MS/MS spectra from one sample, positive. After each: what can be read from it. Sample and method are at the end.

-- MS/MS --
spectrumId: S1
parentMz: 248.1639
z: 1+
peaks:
248.1636: 100 precursor
231.1547: 6
230.1536: 29 C15H20NO+ (H2O lost)
216.1430: 4
212.1440: 4 C15H18N+ (2 H2O lost)
199.1317: 4
198.1273: 25 C14H16N+ (CH6O2 lost)
197.1215: 5
196.1102: 16 C14H14N+ (CH8O2 lost)
185.1188: 4 C13H15N+•
184.1123: 9 C13H14N+ (C2H8O2 lost)
182.0944: 4
168.0809: 9 C12H10N+ (C3H12O2 lost)
158.0979: 5
Call: The ion is C15H22NO2+. tR 3.7 min.

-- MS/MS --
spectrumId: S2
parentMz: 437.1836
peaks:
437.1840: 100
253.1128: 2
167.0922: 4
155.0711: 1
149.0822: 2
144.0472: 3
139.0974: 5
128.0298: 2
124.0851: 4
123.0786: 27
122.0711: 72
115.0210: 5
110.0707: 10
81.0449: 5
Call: No annotation. tR 3.7 min.

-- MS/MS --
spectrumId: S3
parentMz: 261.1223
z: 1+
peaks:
261.1242: 20 precursor
243.1131: 3
216.1219: 5
215.1172: 22 C13H15N2O+ (CH2O2 lost)
187.1241: 14
170.0698: 6
160.1102: 4
148.0753: 3 C9H10NO+
121.0830: 3
120.0805: 100 C8H10N+
103.0542: 20 C8H7+
91.0547: 8 C7H7+
86.0598: 34 C4H8NO+
68.0497: 9 C4H6N+
Call: Level 3: C14H16N2O3 | [M+H]+ | cyclo(-L-Phe-D-6-Hyp) or isomer | O=C1C(Cc2ccccc2)NC(=O)C2(O)CCCN12 Alternative with the same formula: cyclo(Phe-4-Hyp) (O=C1NC(Cc2ccccc2)C(=O)N2CC(O)CC12). Belongs to Carboxylic acids and derivatives. tR 3.8 min.

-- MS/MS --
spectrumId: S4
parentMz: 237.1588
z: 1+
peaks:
237.1591: 3 precursor
165.0746: 3
164.0705: 43 C9H10NO2+ (C4H11N lost)
121.0478: 6
120.0442: 100 C7H6NO+
110.0601: 3
101.1157: 3
100.1120: 75 C6H14N+
92.0492: 19 C6H6N+
Call: Neutral formula C13H20N2O2 ([M+H]+); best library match Procaine, SMILES CCN(CC)CCOC(=O)c1ccc(N)cc1. Class: Benzenoids / Benzene and substituted derivatives. tR 3.8 min.

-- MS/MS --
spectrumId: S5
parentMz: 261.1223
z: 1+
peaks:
261.1221: 19 precursor
233.1266: 3
215.1177: 18 C13H15N2O+ (CH2O2 lost)
187.1219: 14 C12H15N2+ (C2H2O3 lost)
170.0964: 3 C12H12N+ (C2H5NO3 lost)
170.0697: 3
160.1099: 3
121.0842: 5
120.0802: 100 C8H10N+
103.0539: 15 C8H7+
91.0530: 6 C7H7+
86.0598: 25 C4H8NO+
68.0492: 8 C4H6N+
Call: Level 3: C14H16N2O3 | [M+H]+ | cyclo(-L-Phe-D-6-Hyp) or isomer | O=C1C(Cc2ccccc2)NC(=O)C2(O)CCCN12 The isomer cyclo(Phe-4-Hyp) (O=C1NC(Cc2ccccc2)C(=O)N2CC(O)CC12) fits about as well. Class: Organic acids and derivatives / Carboxylic acids and derivatives. tR 3.8 min.

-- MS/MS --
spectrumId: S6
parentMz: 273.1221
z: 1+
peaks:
273.1223: 100 precursor
255.1130: 7 C15H15N2O2+ (H2O lost)
207.0917: 4 C14H11N2+ (CH6O3 lost)
206.0858: 4
195.0907: 20 C13H11N2+ (C2H6O3 lost)
183.0872: 6
182.0840: 39 C12H10N2+•
181.0767: 8 C12H9N2+ (C3H8O3 lost)
168.0697: 6
154.0646: 6 C11H8N+
121.0656: 12 C8H9O+
115.0531: 4 C9H7+
103.0542: 4 C8H7+
91.0540: 5 C7H7+
Call: C15H17N2O3+; most likely C15H16N2O3 as [M+H]+. No structure assigned. tR 3.8 min.
Chance of each structure for C15H16N2O3 [M+H]+: 4-(9H-Pyrido[3,4-b]indol-1-yl)-1,2,4-butanetriol, OCC(O)CC(O)c1nccc2c1[nH]c1ccccc12: 19%; OCC(O)C(O)Cc1nccc2c1[nH]c1ccccc12 (in silico): 12%; other: 69%

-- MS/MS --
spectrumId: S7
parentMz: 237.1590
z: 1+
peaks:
237.1582: 3 precursor
165.0730: 3
164.0702: 40 C9H10NO2+ (C4H11N lost)
121.0473: 5
120.0440: 100 C7H6NO+
110.0595: 3
101.1152: 4
100.1118: 78 C6H14N+
92.0491: 17 C6H6N+
72.0807: 2 C4H10N+
Call: Level 2: Procaine | C13H20N2O2 | [M+H]+ | CCN(CC)CCOC(=O)c1ccc(N)cc1. (Benzene and substituted derivatives). tR 3.8 min.

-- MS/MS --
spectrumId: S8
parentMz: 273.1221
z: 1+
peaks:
273.1223: 100 precursor
255.1120: 11 C15H15N2O2+ (H2O lost)
237.1001: 2 C15H13N2O+ (2 H2O lost)
207.0934: 3
195.0917: 17 C13H11N2+ (C2H6O3 lost)
193.0764: 3 C13H9N2+ (C2H8O3 lost)
183.0894: 4
182.0833: 42 C12H10N2+•
181.0758: 6 C12H9N2+ (C3H8O3 lost)
154.0643: 6 C11H8N+
153.1031: 3
142.0671: 3
121.0657: 5
115.0541: 3 C9H7+
Call: C15H17N2O3+; most likely C15H16N2O3 as [M+H]+. No structure assigned. tR 3.8 min.
Chance of each structure for C15H16N2O3 [M+H]+: 4-(9H-Pyrido[3,4-b]indol-1-yl)-1,2,4-butanetriol, OCC(O)CC(O)c1nccc2c1[nH]c1ccccc12: 19%; OCC(O)C(O)Cc1nccc2c1[nH]c1ccccc12 (in silico): 12%; other: 69%

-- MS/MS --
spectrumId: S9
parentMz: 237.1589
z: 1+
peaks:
237.1593: 3 precursor
165.0729: 4
164.0700: 44 C9H10NO2+ (C4H11N lost)
121.0471: 5
120.0439: 100 C7H6NO+
110.0592: 3
101.1151: 5
100.1117: 78 C6H14N+
92.0493: 18 C6H6N+
72.0810: 2 C4H10N+
Call: Neutral formula C13H20N2O2 ([M+H]+); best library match Procaine, SMILES CCN(CC)CCOC(=O)c1ccc(N)cc1. Belongs to Benzene and substituted derivatives. tR 3.8 min.

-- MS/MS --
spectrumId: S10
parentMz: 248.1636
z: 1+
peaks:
248.1643: 100 precursor
230.1531: 8 C15H20NO+ (H2O lost)
216.1384: 7 C14H18NO+ (CH4O lost)
212.1464: 4
198.1277: 12 C14H16N+ (CH6O2 lost)
197.1178: 4
196.1132: 9
186.1273: 5 C13H16N+ (C2H6O2 lost)
184.1119: 7 C13H14N+ (C2H8O2 lost)
182.0994: 5
171.1025: 3 C12H13N+•
170.0945: 3
168.0780: 3
108.0570: 6 C7H8O+•
Call: The ion is C15H22NO2+. tR 3.8 min.

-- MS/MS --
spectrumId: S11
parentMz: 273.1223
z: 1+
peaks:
273.1225: 100 precursor
255.1122: 9 C15H15N2O2+ (H2O lost)
237.1019: 3 C15H13N2O+ (2 H2O lost)
207.0931: 3
206.0839: 3
195.0909: 20 C13H11N2+ (C2H6O3 lost)
193.0768: 3 C13H9N2+ (C2H8O3 lost)
183.0882: 4
182.0828: 31 C12H10N2+•
181.0752: 10 C12H9N2+ (C3H8O3 lost)
155.0708: 3 C8H11O3+
154.0655: 3 C11H8N+
140.0493: 3 C10H6N+
115.0554: 4
Call: C15H17N2O3+; most likely C15H16N2O3 as [M+H]+. No structure assigned. tR 3.8 min.
Chance of each structure for C15H16N2O3 [M+H]+: 4-(9H-Pyrido[3,4-b]indol-1-yl)-1,2,4-butanetriol, OCC(O)CC(O)c1nccc2c1[nH]c1ccccc12: 19%; OCC(O)C(O)Cc1nccc2c1[nH]c1ccccc12 (in silico): 12%; other: 69%

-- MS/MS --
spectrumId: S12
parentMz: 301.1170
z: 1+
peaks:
301.1182: 11 precursor
284.1135: 13 C16H16N2O3+•
283.1070: 100 C16H15N2O3+ (H2O lost)
239.0824: 7 C14H11N2O2+ (C2H6O2 lost)
211.0875: 20 C13H11N2O+ (C3H6O3 lost)
193.0769: 7 C13H9N2+
185.0704: 15 C11H9N2O+
182.0847: 6
169.0753: 18 C11H9N2+
168.0675: 5
167.0599: 44 C11H7N2+
140.0509: 10
121.0642: 5 C8H9O+
113.0171: 17
Call: The ion is C16H17N2O4+. Likely class: Harmala alkaloids. tR 3.8 min.

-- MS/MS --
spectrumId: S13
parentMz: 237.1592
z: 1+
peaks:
237.1581: 2 precursor
164.0703: 37 C9H10NO2+ (C4H11N lost)
121.0474: 5
120.0442: 100 C7H6NO+
110.0599: 3
101.1152: 2
100.1118: 64 C6H14N+
92.0492: 21 C6H6N+
72.0813: 2 C4H10N+
Call: Level 2: Procaine | C13H20N2O2 | [M+H]+ | c1(N)ccc(C(=O)OCCN(CC)CC)cc1. (Benzenoids > Benzene and substituted derivatives). tR 3.8 min.

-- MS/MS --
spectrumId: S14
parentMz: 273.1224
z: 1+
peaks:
273.1223: 100 precursor
255.1126: 7 C15H15N2O2+ (H2O lost)
209.1057: 3 C14H13N2+ (CH2O2 + H2O lost)
207.0891: 3
206.0854: 2
197.0711: 10 C12H9N2O+ (C3H8O2 lost)
196.0966: 3
195.0910: 20 C13H11N2+ (C2H6O3 lost)
183.0866: 4
182.0835: 39 C12H10N2+•
181.0753: 8 C12H9N2+ (C3H8O3 lost)
154.0651: 7 C11H8N+
116.0556: 2
115.0555: 4
Call: C15H17N2O3+; most likely C15H16N2O3 as [M+H]+. No structure assigned. tR 3.8 min.
Chance of each structure for C15H16N2O3 [M+H]+: 4-(9H-Pyrido[3,4-b]indol-1-yl)-1,2,4-butanetriol, OCC(O)CC(O)c1nccc2c1[nH]c1ccccc12: 19%; OCC(O)C(O)Cc1nccc2c1[nH]c1ccccc12 (in silico): 12%; other: 69%

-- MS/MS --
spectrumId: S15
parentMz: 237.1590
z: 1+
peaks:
237.1591: 2 precursor
165.0738: 3
164.0702: 38 C9H10NO2+ (C4H11N lost)
121.0482: 6
120.0442: 100 C7H6NO+
110.0594: 3
101.1157: 3
100.1119: 70 C6H14N+
92.0493: 20 C6H6N+
72.0815: 2 C4H10N+
Call: [M+H]+, C13H20N2O2, CCN(CC)CCOC(=O)c1ccc(N)cc1, Procaine [level 2]. Belongs to Benzenoids > Benzene and substituted derivatives. tR 3.8 min.

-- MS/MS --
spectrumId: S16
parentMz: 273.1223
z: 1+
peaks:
273.1222: 100 precursor
255.1117: 9 C15H15N2O2+ (H2O lost)
237.1008: 5 C15H13N2O+ (2 H2O lost)
225.1008: 3 C14H13N2O+ (CH4O2 lost)
209.1054: 6 C14H13N2+ (CH2O2 + H2O lost)
197.0689: 3 C12H9N2O+ (C3H8O2 lost)
195.0908: 20 C13H11N2+ (C2H6O3 lost)
193.0741: 3 C13H9N2+ (C2H8O3 lost)
183.0895: 3
182.0837: 39 C12H10N2+•
181.0750: 7 C12H9N2+ (C3H8O3 lost)
168.0656: 4 C8H10NO3+
167.0582: 3
154.0643: 5 C11H8N+
Call: C15H17N2O3+; most likely C15H16N2O3 as [M+H]+. No structure assigned. tR 3.9 min.
Chance of each structure for C15H16N2O3 [M+H]+: 4-(9H-Pyrido[3,4-b]indol-1-yl)-1,2,4-butanetriol, OCC(O)CC(O)c1nccc2c1[nH]c1ccccc12: 19%; OCC(O)C(O)Cc1nccc2c1[nH]c1ccccc12 (in silico): 12%; other: 69%

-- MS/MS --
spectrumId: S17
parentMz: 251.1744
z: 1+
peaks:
164.0708: 12 C9H10NO2+ (C5H13N lost)
145.0653: 7
138.0907: 25 C8H12NO+
122.0674: 4
121.0645: 79 C8H9O+
120.0442: 6 C7H6NO+
117.0694: 14 C9H9+
115.0529: 6 C9H7+
105.0450: 3
103.0535: 9 C8H7+
91.0545: 10 C7H7+
87.0997: 5
86.0961: 100 C5H12N+
69.0683: 3
Call: C14H23N2O2+; most likely C14H22N2O2 as [M+H]+. No structure assigned. Likely class: Carboxylic acids and derivatives. tR 3.9 min.

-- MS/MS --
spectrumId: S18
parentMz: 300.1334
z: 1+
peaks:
300.1335: 56 precursor
284.1095: 11
283.1067: 100 C16H15N2O3+ (NH3 lost)
256.1144: 11
255.1117: 92 C15H15N2O2+ (CH3NO lost)
237.1020: 7 C15H13N2O+ (CH5NO2 lost)
211.0866: 9 C13H11N2O+ (C3H7NO2 lost)
209.1065: 30 C14H13N2+ (C2H5NO3 lost)
195.0912: 13 C13H11N2+
193.0753: 7 C13H9N2+
185.0697: 10 C11H9N2O+
182.0832: 55 C12H10N2+•
181.0750: 16 C12H9N2+
167.0601: 17 C11H7N2+
Call: C16H18N3O3+; most likely C16H17N3O3 as [M+H]+. No structure assigned. tR 3.9 min.

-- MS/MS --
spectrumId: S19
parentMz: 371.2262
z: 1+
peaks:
371.2249: 3 precursor
177.1111: 26 C8H17O4+
135.0936: 2
134.0884: 5
133.0854: 95 C6H13O3+
120.0453: 4
107.0692: 5 C4H11O3+
89.0595: 100 C4H9O2+
45.0336: 8 C2H5O+
Call: Best structure, with high confidence: Octaethylene glycol, OCCOCCOCCOCCOCCOCCOCCOCCO (C16H34O9, [M+H]+). Likely class: Organooxygen compounds. tR 3.9 min.
Chance of each structure for C16H34O9 [M+H]+: Octaethylene glycol, OCCOCCOCCOCCOCCOCCOCCOCCO: 92%; other: 8%

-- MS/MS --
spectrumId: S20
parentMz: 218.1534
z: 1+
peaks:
218.1532: 100 precursor
200.1426: 16 C14H18N+ (H2O lost)
198.1284: 1
187.1317: 3
186.1271: 24 C13H16N+ (CH4O lost)
185.1176: 4
184.1115: 24 C13H14N+ (CH6O lost)
172.1117: 8 C12H14N+ (C2H6O lost)
171.1030: 4 C12H13N+•
170.0957: 3 C12H12N+ (C2H8O lost)
157.0877: 3 C11H11N+•
156.0814: 3 C11H10N+ (C3H10O lost)
144.0797: 3 C10H10N+ (C4H10O lost)
143.0725: 4 C10H9N+•
Call: C14H20NO+; most likely C14H19NO as [M+H]+. No structure assigned. tR 3.9 min.

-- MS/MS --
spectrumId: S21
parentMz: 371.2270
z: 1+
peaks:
371.2224: 5 precursor
177.1110: 18 C8H17O4+
134.0888: 5
133.0850: 94 C6H13O3+
121.0661: 5
107.0711: 7 C4H11O3+
89.0592: 100 C4H9O2+
45.0336: 10 C2H5O+
Call: Best structure, with high confidence: Octaethylene glycol, OCCOCCOCCOCCOCCOCCOCCOCCO (C16H34O9, [M+H]+). Likely class: Organooxygen compounds. tR 3.9 min.
Chance of each structure for C16H34O9 [M+H]+: Octaethylene glycol, OCCOCCOCCOCCOCCOCCOCCOCCO: 92%; other: 8%

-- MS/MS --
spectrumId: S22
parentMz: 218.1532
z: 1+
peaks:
218.1532: 100 precursor
200.1425: 19 C14H18N+ (H2O lost)
198.1268: 1
187.1317: 3
186.1269: 26 C13H16N+ (CH4O lost)
185.1167: 5
184.1112: 26 C13H14N+ (CH6O lost)
172.1112: 8 C12H14N+ (C2H6O lost)
171.1035: 4 C12H13N+•
170.0955: 4 C12H12N+ (C2H8O lost)
157.0879: 4 C11H11N+•
156.0798: 3 C11H10N+ (C3H10O lost)
144.0793: 2 C10H10N+ (C4H10O lost)
143.0718: 4 C10H9N+•
Call: C14H20NO+; most likely C14H19NO as [M+H]+. No structure assigned. tR 4.0 min.

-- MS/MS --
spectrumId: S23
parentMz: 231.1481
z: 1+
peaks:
231.1487: 85 precursor
172.0887: 3
122.0706: 3
121.0647: 100 C8H9O+
111.0918: 84 C6H11N2+
109.0766: 3
105.0445: 31 C6H5N2+
103.0537: 28 C8H7+
95.0485: 10 C6H7O+
93.0703: 4
91.0544: 19 C7H7+
86.0069: 7
77.0387: 8 C6H5+
70.0647: 4 C4H8N+
Call: The ion is C14H19N2O+. tR 4.0 min.

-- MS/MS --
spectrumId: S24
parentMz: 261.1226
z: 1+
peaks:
261.1230: 65 precursor
233.1284: 9 C13H17N2O2+ (CO lost)
170.0681: 23 C7H10N2O3+•
169.0606: 2
131.0494: 3
121.0841: 7
120.0807: 100 C8H10N+
114.0550: 11 C5H8NO2+
103.0541: 14 C8H7+
98.0480: 2
91.0546: 3
86.0601: 46 C4H8NO+
68.0499: 3
Call: The ion is C14H17N2O3+. Likely class: Carboxylic acids and derivatives. tR 4.0 min.

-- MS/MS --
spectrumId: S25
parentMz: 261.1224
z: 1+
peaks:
261.1223: 66 precursor
233.1275: 9 C13H17N2O2+ (CO lost)
170.0680: 17 C7H10N2O3+•
169.0606: 3
131.0485: 3
121.0835: 6
120.0804: 100 C8H10N+
114.0547: 10 C5H8NO2+
103.0538: 14 C8H7+
98.0467: 3
91.0539: 4
86.0599: 42 C4H8NO+
68.0497: 3
Call: The ion is C14H17N2O3+. Likely class: Carboxylic acids and derivatives. tR 4.0 min.

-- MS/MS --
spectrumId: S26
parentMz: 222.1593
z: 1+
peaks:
222.1596: 34 precursor
164.1257: 9
163.1228: 100 C10H15N2+ (C2H5NO lost)
139.0865: 3
133.0753: 3
122.0836: 14 C7H10N2+•
121.0759: 10 C7H9N2+
80.0494: 2
Call: C12H20N3O+; most likely C12H19N3O as [M+H]+. No structure assigned. tR 4.0 min.

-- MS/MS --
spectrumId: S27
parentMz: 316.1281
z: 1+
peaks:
299.1218: 8
298.1180: 100 C16H16N3O3+ (H2O lost)
270.1231: 25 C15H16N3O2+ (CH2O2 lost)
253.0965: 15 C15H13N2O2+ (CH5NO2 lost)
252.1122: 10 C15H14N3O+ (CH2O2 + H2O lost)
173.0711: 21 C10H9N2O+
156.0437: 25 C10H6NO+
146.0598: 73 C9H8NO+
145.0760: 21 C9H9N2+
132.0442: 39 C8H6NO+
128.0490: 19 C9H6N+
125.0707: 9 C6H9N2O+
98.0605: 6 C5H8NO+
70.0651: 16 C4H8N+
Call: C16H18N3O4+; most likely C16H17N3O4 as [M+H]+. No structure assigned. tR 4.0 min.
Chance of each structure for C16H17N3O4 [M+H]+: Asperochramide D, O=C1NC(CC2(O)C(=O)Nc3ccccc32)C(=O)N2CCCC12: 34%; O=C1C2CC3(O)c4cccc(O)c4NC3N2C(=O)C2CCCN12 (in silico): 3%; other: 63%

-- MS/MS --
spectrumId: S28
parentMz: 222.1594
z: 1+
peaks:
222.1594: 33 precursor
180.1491: 2
164.1257: 8
163.1226: 100 C10H15N2+ (C2H5NO lost)
139.0861: 3
133.0756: 3
122.0835: 13 C7H10N2+•
121.0756: 9 C7H9N2+
Call: C12H20N3O+; most likely C12H19N3O as [M+H]+. No structure assigned. tR 4.0 min.

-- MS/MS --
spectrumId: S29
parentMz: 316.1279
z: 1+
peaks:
299.1214: 12
298.1181: 100 C16H16N3O3+ (H2O lost)
270.1246: 23 C15H16N3O2+ (CH2O2 lost)
253.0965: 16 C15H13N2O2+ (CH5NO2 lost)
252.1134: 9 C15H14N3O+ (CH2O2 + H2O lost)
173.0714: 19 C10H9N2O+
156.0428: 16 C10H6NO+
146.0598: 70 C9H8NO+
145.0755: 18 C9H9N2+
132.0440: 33 C8H6NO+
128.0500: 14 C9H6N+
125.0707: 8 C6H9N2O+
123.0795: 20 C8H11O+
70.0657: 17 C4H8N+
Call: C16H18N3O4+; most likely C16H17N3O4 as [M+H]+. No structure assigned. tR 4.0 min.
Chance of each structure for C16H17N3O4 [M+H]+: Asperochramide D, O=C1NC(CC2(O)C(=O)Nc3ccccc32)C(=O)N2CCCC12: 34%; O=C1C2CC3(O)c4cccc(O)c4NC3N2C(=O)C2CCCN12 (in silico): 3%; other: 63%

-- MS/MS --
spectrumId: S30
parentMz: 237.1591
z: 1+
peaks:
181.0758: 2
165.0735: 2
164.0702: 33 C9H10NO2+ (C4H11N lost)
161.0710: 5
121.0469: 5
120.0442: 100 C7H6NO+
110.0601: 3
101.1150: 4
100.1117: 66 C6H14N+
92.0492: 18 C6H6N+
72.0805: 2 C4H10N+
Call: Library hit: Procaine; C13H20N2O2; [M+H]+; CCN(CC)CCOC(=O)c1ccc(N)cc1. Class: Benzenoids > Benzene and substituted derivatives. tR 4.1 min.

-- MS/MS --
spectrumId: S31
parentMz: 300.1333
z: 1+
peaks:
300.1331: 41 precursor
284.1094: 10
283.1069: 100 C16H15N2O3+ (NH3 lost)
256.1153: 9
255.1118: 73 C15H15N2O2+ (CH3NO lost)
211.0867: 9 C13H11N2O+ (C3H7NO2 lost)
209.1063: 30 C14H13N2+ (C2H5NO3 lost)
195.0909: 14 C13H11N2+
193.0753: 6 C13H9N2+
185.0710: 10 C11H9N2O+
182.0827: 47 C12H10N2+•
181.0755: 11 C12H9N2+
169.0752: 6 C11H9N2+
167.0600: 19 C11H7N2+
Call: C16H18N3O3+; most likely C16H17N3O3 as [M+H]+. No structure assigned. tR 4.1 min.

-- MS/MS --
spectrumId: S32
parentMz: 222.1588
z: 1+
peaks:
222.1588: 24 precursor
204.1396: 9
176.1072: 15 C11H14NO+ (CH6N2 lost)
164.1243: 6
163.1228: 100 C10H15N2+ (C2H5NO lost)
160.0789: 5
150.0913: 5 C9H12NO+ (C3H8N2 lost)
139.0866: 4
133.0749: 7 C8H9N2+ (C4H11NO lost)
132.0803: 8 C9H10N+ (C3H10N2O lost)
122.0835: 11 C7H10N2+•
121.0758: 12 C7H9N2+
117.0566: 8
80.0490: 4
Call: C12H20N3O+; most likely C12H19N3O as [M+H]+. No structure assigned. tR 4.1 min.

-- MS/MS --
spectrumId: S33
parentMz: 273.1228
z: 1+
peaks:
273.1219: 100 precursor
255.1120: 9 C15H15N2O2+ (H2O lost)
207.0923: 4 C14H11N2+ (CH6O3 lost)
206.0862: 4
195.0910: 24 C13H11N2+ (C2H6O3 lost)
183.0904: 10 C12H11N2+ (C3H6O3 lost)
182.0833: 36 C12H10N2+•
181.0749: 13 C12H9N2+ (C3H8O3 lost)
155.0692: 7 C8H11O3+
154.0642: 10 C11H8N+
130.0644: 6 C9H8N+
Call: C15H17N2O3+; most likely C15H16N2O3 as [M+H]+. No structure assigned. tR 4.1 min.
Chance of each structure for C15H16N2O3 [M+H]+: 4-(9H-Pyrido[3,4-b]indol-1-yl)-1,2,4-butanetriol, OCC(O)CC(O)c1nccc2c1[nH]c1ccccc12: 19%; OCC(O)C(O)Cc1nccc2c1[nH]c1ccccc12 (in silico): 12%; other: 69%

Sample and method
Source: Streptomyces sp. BRA-346
Instrument: ESI-qQTOF Impact II
Run details: treatment: procaine; medium: A1 medium; dose: 100 uM
Project: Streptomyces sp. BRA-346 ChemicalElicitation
